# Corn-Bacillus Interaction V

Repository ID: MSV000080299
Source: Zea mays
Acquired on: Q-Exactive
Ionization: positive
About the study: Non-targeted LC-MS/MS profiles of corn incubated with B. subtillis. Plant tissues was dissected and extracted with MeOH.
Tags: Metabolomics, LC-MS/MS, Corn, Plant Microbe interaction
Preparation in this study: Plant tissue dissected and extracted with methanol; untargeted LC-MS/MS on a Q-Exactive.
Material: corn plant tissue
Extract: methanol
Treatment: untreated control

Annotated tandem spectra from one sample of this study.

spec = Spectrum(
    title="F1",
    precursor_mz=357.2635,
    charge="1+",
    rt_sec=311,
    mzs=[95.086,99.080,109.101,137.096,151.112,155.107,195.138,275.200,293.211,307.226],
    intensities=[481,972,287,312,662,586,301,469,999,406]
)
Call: Ion C20H37O5+, likely [M+H]+ of C20H36O5; structure open.
Fragment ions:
95.086: C7H11+
99.080: C6H11O+
109.101: C8H13+
137.096: C9H13O+
151.112: C10H15O+
155.107: C9H15O2+
195.138: C12H19O2+
275.200: C18H27O2+ (C2H10O3 lost)
293.211: C18H29O3+ (C2H8O2 lost)
307.226: C19H31O3+ (CH6O2 lost)

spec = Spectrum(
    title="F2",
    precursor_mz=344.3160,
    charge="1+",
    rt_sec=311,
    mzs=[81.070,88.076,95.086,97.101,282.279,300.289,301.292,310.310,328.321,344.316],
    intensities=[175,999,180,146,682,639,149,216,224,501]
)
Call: Ion formula C20H42NO3+; adduct and structure open.
Fragment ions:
81.070: C6H9+
88.076: C4H10NO+
95.086: C7H11+
97.101: C7H13+
282.279: C18H36NO+ (C2H6O2 lost)
300.289: C18H38NO2+ (C2H4O lost)
344.316: precursor

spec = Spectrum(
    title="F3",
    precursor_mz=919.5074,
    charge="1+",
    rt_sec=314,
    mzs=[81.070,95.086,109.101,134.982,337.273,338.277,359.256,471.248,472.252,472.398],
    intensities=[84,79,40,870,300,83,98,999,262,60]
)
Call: Ion formula C44H82NaO14P2+; adduct and structure open.
Fragment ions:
81.070: C6H9+
95.086: C7H11+
134.982: CH5NaO4P+
359.256: C21H36NaO3+

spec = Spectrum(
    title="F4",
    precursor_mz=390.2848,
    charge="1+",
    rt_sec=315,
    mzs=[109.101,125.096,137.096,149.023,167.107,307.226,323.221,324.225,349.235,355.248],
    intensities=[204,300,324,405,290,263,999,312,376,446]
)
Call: Ion C20H40NO6+, likely [M+NH4]+ of C20H36O6; structure open.
Fragment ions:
109.101: C8H13+
125.096: C8H13O+
137.096: C9H13O+
149.023: C8H5O3+
167.107: C10H15O2+
307.226: C19H31O3+ (CH9NO3 lost)
323.221: C19H31O4+ (CH9NO2 lost)
355.248: C20H35O5+ (H2O + NH3 lost)

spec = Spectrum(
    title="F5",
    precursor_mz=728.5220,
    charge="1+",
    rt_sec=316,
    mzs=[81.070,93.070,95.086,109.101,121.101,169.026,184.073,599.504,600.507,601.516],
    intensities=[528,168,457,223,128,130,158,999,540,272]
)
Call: Ion formula probably C40H75NO8P+.
Fragment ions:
81.070: C6H9+
93.070: C7H9+
95.086: C7H11+
109.101: C8H13+
121.101: C9H13+
169.026: C4H10O5P+
184.073: C5H15NO4P+
599.504: C39H67O4+
601.516: C39H69O4+

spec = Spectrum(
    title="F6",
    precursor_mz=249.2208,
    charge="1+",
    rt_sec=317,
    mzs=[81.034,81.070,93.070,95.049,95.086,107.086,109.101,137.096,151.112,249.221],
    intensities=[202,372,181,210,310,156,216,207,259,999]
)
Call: Ion formula C17H29O+; adduct and structure open.
Fragment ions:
81.034: C5H5O+
81.070: C6H9+
93.070: C7H9+
95.049: C6H7O+
95.086: C7H11+
107.086: C8H11+
109.101: C8H13+
137.096: C9H13O+
151.112: C10H15O+ (C7H14 lost)
249.221: precursor

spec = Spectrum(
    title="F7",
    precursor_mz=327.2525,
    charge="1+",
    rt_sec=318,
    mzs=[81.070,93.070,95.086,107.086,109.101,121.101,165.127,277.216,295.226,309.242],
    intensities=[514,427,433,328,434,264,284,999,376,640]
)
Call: Ion C19H35O4+, likely [M+H]+ of C19H34O4; structure open.
Fragment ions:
81.070: C6H9+
93.070: C7H9+
95.086: C7H11+
107.086: C8H11+
109.101: C8H13+
121.101: C9H13+
165.127: C11H17O+
277.216: C18H29O2+ (CH6O2 lost)
295.226: C18H31O3+ (CH4O lost)
309.242: C19H33O3+ (H2O lost)

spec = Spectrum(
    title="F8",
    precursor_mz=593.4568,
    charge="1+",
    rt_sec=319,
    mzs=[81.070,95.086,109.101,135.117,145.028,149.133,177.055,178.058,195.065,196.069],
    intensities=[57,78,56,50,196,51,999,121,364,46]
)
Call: Ion formula C39H61O4+; adduct and structure open. Class: Steroids and steroid derivatives.
Fragment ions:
81.070: C6H9+
95.086: C7H11+
109.101: C8H13+
135.117: C10H15+
145.028: C9H5O2+
149.133: C11H17+
177.055: C10H9O3+
195.065: C10H11O4+

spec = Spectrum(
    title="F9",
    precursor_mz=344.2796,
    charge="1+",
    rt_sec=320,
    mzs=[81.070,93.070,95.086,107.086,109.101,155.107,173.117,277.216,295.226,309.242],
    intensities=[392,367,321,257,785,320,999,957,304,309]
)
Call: Ion C19H38NO4+, likely [M+NH4]+ of C19H34O4; structure open. Class: Fatty Acyls.
Fragment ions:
81.070: C6H9+
93.070: C7H9+
95.086: C7H11+
107.086: C8H11+
109.101: C8H13+
155.107: C9H15O2+
173.117: C9H17O3+
277.216: C18H29O2+ (CH9NO2 lost)
295.226: C18H31O3+ (CH7NO lost)
309.242: C19H33O3+ (H2O + NH3 lost)

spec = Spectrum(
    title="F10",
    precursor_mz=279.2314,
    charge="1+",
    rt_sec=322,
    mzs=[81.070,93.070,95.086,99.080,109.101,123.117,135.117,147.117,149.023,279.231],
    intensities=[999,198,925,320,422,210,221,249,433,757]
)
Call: Ion formula C18H31O2+; adduct and structure open. Class: Fatty Acyls. May be an in-source fragment.
Fragment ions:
81.070: C6H9+
93.070: C7H9+
95.086: C7H11+
99.080: C6H11O+
109.101: C8H13+
123.117: C9H15+
135.117: C10H15+
147.117: C11H15+
279.231: precursor

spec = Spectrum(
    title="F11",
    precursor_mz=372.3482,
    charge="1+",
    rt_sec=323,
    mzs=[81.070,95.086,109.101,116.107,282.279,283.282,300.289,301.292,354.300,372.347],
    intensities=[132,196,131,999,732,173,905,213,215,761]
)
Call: Ion C22H46NO3+, likely [M+H]+ of C22H45NO3; structure open.
Fragment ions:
81.070: C6H9+
95.086: C7H11+
109.101: C8H13+
116.107: C6H14NO+
282.279: C18H36NO+ (C4H10O2 lost)
300.289: C18H38NO2+ (C4H8O lost)
372.347: precursor

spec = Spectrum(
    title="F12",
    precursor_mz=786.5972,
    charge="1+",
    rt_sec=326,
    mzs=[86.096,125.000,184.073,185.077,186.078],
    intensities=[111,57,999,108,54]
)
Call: Lipid: PC 36:2 (C44H84NO8P, [M+H]+).
Fragment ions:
86.096: C5H12N+
125.000: C2H6O4P+
184.073: C5H15NO4P+

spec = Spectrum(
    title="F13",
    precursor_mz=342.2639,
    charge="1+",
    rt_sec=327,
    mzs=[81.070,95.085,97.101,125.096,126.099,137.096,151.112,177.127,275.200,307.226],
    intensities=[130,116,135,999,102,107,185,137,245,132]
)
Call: Ion C19H36NO4+, likely [M+NH4]+ of C19H32O4; structure open.
Fragment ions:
81.070: C6H9+
95.085: C7H11+
97.101: C7H13+
125.096: C8H13O+
137.096: C9H13O+
151.112: C10H15O+
177.127: C12H17O+
275.200: C18H27O2+ (CH9NO2 lost)
307.226: C19H31O3+ (H2O + NH3 lost)

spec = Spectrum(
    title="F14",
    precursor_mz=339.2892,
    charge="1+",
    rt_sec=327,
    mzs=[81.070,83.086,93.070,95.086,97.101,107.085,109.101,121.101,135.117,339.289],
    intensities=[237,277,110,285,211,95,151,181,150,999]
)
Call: Ion formula C21H39O3+; adduct and structure open. May be an in-source fragment.
Fragment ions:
81.070: C6H9+
83.086: C6H11+
93.070: C7H9+
95.086: C7H11+
97.101: C7H13+
107.085: C8H11+
109.101: C8H13+
121.101: C9H13+
135.117: C10H15+
339.289: precursor

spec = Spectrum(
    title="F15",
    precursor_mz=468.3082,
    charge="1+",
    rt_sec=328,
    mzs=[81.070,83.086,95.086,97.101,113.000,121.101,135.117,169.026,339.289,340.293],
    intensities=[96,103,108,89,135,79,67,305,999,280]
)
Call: Ion C22H47NO7P+, likely [M+NH4]+ of C22H43O7P; structure open. Class: Glycerophospholipids.
Fragment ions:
81.070: C6H9+
83.086: C6H11+
95.086: C7H11+
97.101: C7H13+
113.000: CH6O4P+
121.101: C9H13+
135.117: C10H15+
169.026: C4H10O5P+
339.289: C21H39O3+
Candidates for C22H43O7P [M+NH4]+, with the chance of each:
CCCCCCCCC=CCCCCCCCC(=O)OCC(O)COP(=O)(O)OC 0.49
CCCCCCCCC=CCCCCCCCC(=O)OC(CO)COP(=O)(O)OC 0.07
other 0.44

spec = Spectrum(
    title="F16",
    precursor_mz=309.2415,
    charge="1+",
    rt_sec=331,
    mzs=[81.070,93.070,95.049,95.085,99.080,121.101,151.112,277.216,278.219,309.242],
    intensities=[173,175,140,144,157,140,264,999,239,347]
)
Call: Ion formula C19H33O3+; adduct and structure open. Class: Fatty Acyls.
Fragment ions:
81.070: C6H9+
93.070: C7H9+
95.049: C6H7O+
95.085: C7H11+
99.080: C6H11O+
121.101: C9H13+
151.112: C10H15O+
277.216: C18H29O2+ (CH4O lost)
309.242: precursor

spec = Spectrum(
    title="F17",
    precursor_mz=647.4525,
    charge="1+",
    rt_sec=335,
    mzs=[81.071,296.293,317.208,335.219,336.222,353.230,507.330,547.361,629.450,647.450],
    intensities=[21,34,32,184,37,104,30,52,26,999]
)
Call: Ion formula C36H64NaO8+; adduct and structure open.
Fragment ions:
81.071: C6H9+
317.208: C18H30NaO3+
335.219: C18H32NaO4+
353.230: C18H34NaO5+
547.361: C30H52NaO7+
647.450: precursor

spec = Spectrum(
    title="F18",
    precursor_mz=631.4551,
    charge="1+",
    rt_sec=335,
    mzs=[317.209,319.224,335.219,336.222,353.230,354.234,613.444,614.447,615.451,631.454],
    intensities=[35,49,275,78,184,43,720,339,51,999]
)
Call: Ion C36H64NaO7+, likely [M+Na]+ of C36H64O7; structure open.
Fragment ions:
317.209: C18H30NaO3+
319.224: C18H32NaO3+
335.219: C18H32NaO4+
353.230: C18H34NaO5+
613.444: C36H62NaO6+ (H2O lost)
631.454: precursor

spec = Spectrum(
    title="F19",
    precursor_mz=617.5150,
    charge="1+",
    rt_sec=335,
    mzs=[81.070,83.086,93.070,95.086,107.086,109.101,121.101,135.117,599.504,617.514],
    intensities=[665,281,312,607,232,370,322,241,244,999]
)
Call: Ion formula probably C39H69O5+.
Fragment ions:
81.070: C6H9+
83.086: C6H11+
93.070: C7H9+
95.086: C7H11+
107.086: C8H11+
109.101: C8H13+
121.101: C9H13+
135.117: C10H15+
599.504: C39H67O4+ (H2O lost)
617.514: precursor

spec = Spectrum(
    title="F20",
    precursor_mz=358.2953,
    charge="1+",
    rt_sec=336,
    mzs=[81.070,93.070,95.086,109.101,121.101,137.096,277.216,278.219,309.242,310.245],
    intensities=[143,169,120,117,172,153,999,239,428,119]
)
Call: Ion C20H40NO4+, likely [M+NH4]+ of C20H36O4; structure open.
Fragment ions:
81.070: C6H9+
93.070: C7H9+
95.086: C7H11+
109.101: C8H13+
121.101: C9H13+
137.096: C9H13O+
277.216: C18H29O2+ (C2H11NO2 lost)
309.242: C19H33O3+ (CH7NO lost)
Candidates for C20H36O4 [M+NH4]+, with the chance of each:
dimethyl (E)-octadec-9-enedioate, COC(=O)CCCCCCCC=CCCCCCCCC(=O)OC 0.10
other 0.90

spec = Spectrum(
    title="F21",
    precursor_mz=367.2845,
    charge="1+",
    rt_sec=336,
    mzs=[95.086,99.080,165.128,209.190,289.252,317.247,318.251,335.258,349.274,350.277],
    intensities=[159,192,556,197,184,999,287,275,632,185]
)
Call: Ion formula C22H39O4+; adduct and structure open.
Fragment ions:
95.086: C7H11+
99.080: C6H11O+
165.128: C11H17O+
209.190: C14H25O+
289.252: C20H33O+ (C2H6O3 lost)
317.247: C21H33O2+ (CH6O2 lost)
335.258: C21H35O3+ (CH4O lost)
349.274: C22H37O3+ (H2O lost)

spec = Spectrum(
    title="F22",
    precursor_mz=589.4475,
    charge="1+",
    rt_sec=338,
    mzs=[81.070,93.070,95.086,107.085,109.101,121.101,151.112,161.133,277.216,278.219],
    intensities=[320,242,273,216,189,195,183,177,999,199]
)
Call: Ion formula C36H61O6+; adduct and structure open.
Fragment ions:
81.070: C6H9+
93.070: C7H9+
95.086: C7H11+
107.085: C8H11+
109.101: C8H13+
121.101: C9H13+
151.112: C10H15O+
161.133: C12H17+
277.216: C18H29O2+

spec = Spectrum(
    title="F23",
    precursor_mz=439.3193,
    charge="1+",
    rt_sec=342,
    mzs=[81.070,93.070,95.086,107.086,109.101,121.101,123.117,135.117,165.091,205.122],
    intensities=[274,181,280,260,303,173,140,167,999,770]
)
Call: Ion formula C29H43O3+; adduct and structure open. Class: Prenol lipids.
Fragment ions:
81.070: C6H9+
93.070: C7H9+
95.086: C7H11+
107.086: C8H11+
109.101: C8H13+
121.101: C9H13+
123.117: C9H15+
135.117: C10H15+
165.091: C10H13O2+
205.122: C13H17O2+
Candidates, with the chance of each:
CC(=CCCC(C)=CCCC1(C)CCc2c(C)c(O)c(C)c(C)c2O1)CCC=C(CO)CO as [M+H-H2O]+ 0.15
CC(=CCCC(C)=CCCC1(C)CCc2c(C)c(O)c(C)c(C)c2O1)CCC=C1COC1 as [M+H]+ 0.04
CC(=CCCC(C)=CCCC(C)(O)CCc1c(C)c(O)c(C)c(C)c1O)CCC=C1COC1 as [M+H-H2O]+ 0.04
other 0.77

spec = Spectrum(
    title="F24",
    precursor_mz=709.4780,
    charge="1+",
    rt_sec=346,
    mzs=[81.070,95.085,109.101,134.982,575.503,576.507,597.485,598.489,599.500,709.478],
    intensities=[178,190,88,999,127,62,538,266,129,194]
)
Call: Ion C38H71NaO8P+, likely [M+Na]+ of C38H71O8P; structure open. Class: Glycerophospholipids.
Fragment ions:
81.070: C6H9+
95.085: C7H11+
109.101: C8H13+
134.982: CH5NaO4P+
599.500: C37H68NaO4+
709.478: precursor
Candidates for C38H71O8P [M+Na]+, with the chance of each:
CCCCCC=CCC=CCCCCCCCC(=O)OC(COC(=O)CCCCCCCCCCCCCCC)COP(=O)(O)OC 0.30
CCCCCC=CCC=CCCCCCCCC(=O)OCC(COP(=O)(O)OC)OC(=O)CCCCCCCCCCCCCCC (in silico) 0.05
CCCCCCC=CCC=CCCCCCCCC(=O)OC(COC(=O)CCCCCCCCCCCCCC)COP(=O)(O)OC 0.04
CCCCCC=CCC=CCCCCCCCCCC(=O)OC(COC(=O)CCCCCCCCCCCCC)COP(=O)(O)OC 0.03
other 0.58

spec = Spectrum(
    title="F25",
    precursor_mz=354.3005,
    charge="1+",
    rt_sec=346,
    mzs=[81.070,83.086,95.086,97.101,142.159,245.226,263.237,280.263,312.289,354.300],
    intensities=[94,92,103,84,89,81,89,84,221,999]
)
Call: Ion formula C21H40NO3+; adduct and structure open.
Fragment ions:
81.070: C6H9+
83.086: C6H11+
95.086: C7H11+
97.101: C7H13+
142.159: C9H20N+
245.226: C18H29+
263.237: C18H31O+ (C3H9NO2 lost)
280.263: C18H34NO+ (C3H6O2 lost)
312.289: C19H38NO2+ (C2H2O lost)
354.300: precursor

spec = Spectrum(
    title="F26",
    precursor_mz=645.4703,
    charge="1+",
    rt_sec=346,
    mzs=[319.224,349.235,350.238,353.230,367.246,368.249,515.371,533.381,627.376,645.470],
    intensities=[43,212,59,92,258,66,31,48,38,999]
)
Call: Ion C37H66NaO7+, likely [M+Na]+ of C37H66O7; structure open. Class: Fatty Acyls.
Fragment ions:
319.224: C18H32NaO3+
349.235: C19H34NaO4+
515.371: C30H52NaO5+
645.470: precursor

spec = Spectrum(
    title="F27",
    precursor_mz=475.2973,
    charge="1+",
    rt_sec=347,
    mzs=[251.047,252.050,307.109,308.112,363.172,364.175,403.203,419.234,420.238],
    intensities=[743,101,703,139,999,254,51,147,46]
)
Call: Ion C28H44O4P+, likely [M+H]+ of C28H43O4P; structure open. Class: Organic phosphoric acids and derivatives.
Fragment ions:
251.047: C12H12O4P+
307.109: C16H20O4P+
363.172: C20H28O4P+
403.203: C23H32O4P+ (C5H12 lost)
419.234: C24H36O4P+ (C4H8 lost)
Candidates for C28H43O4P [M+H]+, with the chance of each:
bis(2,4-ditert-butylphenyl) hydrogen phosphate, CC(C)(C)c1ccc(OP(=O)(O)Oc2ccc(C(C)(C)C)cc2C(C)(C)C)c(C(C)(C)C)c1 0.30
bis(2,6-ditert-butylphenyl) hydrogen phosphate, CC(C)(C)c1cccc(C(C)(C)C)c1OP(=O)(O)Oc1c(C(C)(C)C)cccc1C(C)(C)C 0.07
CC(C)(C)CC(C)(C)c1ccc(OP(=O)(O)Oc2ccc(C(C)(C)CC(C)(C)C)cc2)cc1 0.04
bis(3,5-ditert-butylphenyl) hydrogen phosphate, CC(C)(C)c1cc(OP(=O)(O)Oc2cc(C(C)(C)C)cc(C(C)(C)C)c2)cc(C(C)(C)C)c1 0.03
other 0.56

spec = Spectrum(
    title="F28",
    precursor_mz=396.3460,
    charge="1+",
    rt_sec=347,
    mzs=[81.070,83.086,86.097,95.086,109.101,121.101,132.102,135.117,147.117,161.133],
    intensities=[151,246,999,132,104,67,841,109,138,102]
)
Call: FA 18:1 amide of leucine, C24H45NO3, [M+H]+ (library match). Double-bond position and branching are not determined.
Fragment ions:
81.070: C6H9+
83.086: C6H11+
86.097: C5H12N+
95.086: C7H11+
109.101: C8H13+
121.101: C9H13+
132.102: C6H14NO2+
135.117: C10H15+
147.117: C11H15+
161.133: C12H17+

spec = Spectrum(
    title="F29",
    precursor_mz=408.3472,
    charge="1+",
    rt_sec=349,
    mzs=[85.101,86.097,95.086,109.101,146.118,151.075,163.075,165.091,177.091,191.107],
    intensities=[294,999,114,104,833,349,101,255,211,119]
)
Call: Ion C25H46NO3+, likely [M+H]+ of C25H45NO3; structure open. Class: Carboxylic acids and derivatives.
Fragment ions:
85.101: C6H13+
86.097: C5H12N+
95.086: C7H11+
109.101: C8H13+
146.118: C7H16NO2+
151.075: C9H11O2+
163.075: C10H11O2+
165.091: C10H13O2+
177.091: C11H13O2+
191.107: C12H15O2+
Candidates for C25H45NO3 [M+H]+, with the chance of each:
CCCCCCCCCCCCCC=CC=CC(=O)NC(CC(C)C)C(=O)OC (in silico) 0.09
other 0.91

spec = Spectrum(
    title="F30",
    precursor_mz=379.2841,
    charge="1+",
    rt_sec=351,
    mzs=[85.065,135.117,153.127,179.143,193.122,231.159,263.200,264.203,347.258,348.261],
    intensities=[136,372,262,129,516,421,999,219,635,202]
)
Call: Ion C23H39O4+, likely [M+H]+ of C23H38O4; structure open.
Fragment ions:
85.065: C5H9O+
135.117: C10H15+
153.127: C10H17O+
179.143: C12H19O+
193.122: C12H17O2+
231.159: C12H23O4+
263.200: C17H27O2+
347.258: C22H35O3+ (CH4O lost)
